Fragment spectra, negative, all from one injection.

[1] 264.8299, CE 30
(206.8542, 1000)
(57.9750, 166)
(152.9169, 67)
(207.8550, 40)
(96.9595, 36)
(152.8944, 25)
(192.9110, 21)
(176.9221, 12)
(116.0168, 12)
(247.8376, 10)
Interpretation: Not annotated.

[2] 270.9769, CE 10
(96.9596, 1000) <HO4S- loss of C6H6O6>
(173.0087, 71) <C6H5O6- loss of H2O4S>
(129.0189, 40) <C5H5O4- loss of CH2O6S>
(180.9122, 38)
(181.0364, 28)
(270.9752, 19) <precursor>
(253.0830, 19)
(137.0350, 19)
(138.0382, 18)
(224.9020, 12)
(88.9872, 10)
Interpretation: Composition C6H7O10S-; not identified further.

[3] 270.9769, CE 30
(96.9595, 1000) <HO4S- loss of C6H6O6>
(206.8664, 152)
(224.8770, 109)
(85.0289, 48) <C4H5O2- loss of C2H2O8S>
(152.9171, 35)
(180.9121, 28)
(129.0188, 22)
(138.0385, 20)
(137.0349, 18)
(181.0362, 14)
Interpretation: Composition C6H7O10S-; not identified further.

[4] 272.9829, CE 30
(193.0255, 1000) <C8H5N2O4- loss of SO3>
(176.0227, 766)
(272.9827, 71) <precursor>
(175.0148, 23)
(173.0931, 13)
(193.0982, 12)
Interpretation: C8H5N2O7S-; most likely C8H6N2O7S as [M-H]-. No structure assigned.

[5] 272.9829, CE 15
(272.9826, 1000) <precursor>
(193.0254, 352) <C8H5N2O4- loss of SO3>
(176.0226, 12)
(255.0997, 9)
(215.1035, 7)
(201.0881, 6)
(173.0931, 6)
Interpretation: C8H5N2O7S-; most likely C8H6N2O7S as [M-H]-. No structure assigned.

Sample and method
Source given for the study: Homo sapiens
Title: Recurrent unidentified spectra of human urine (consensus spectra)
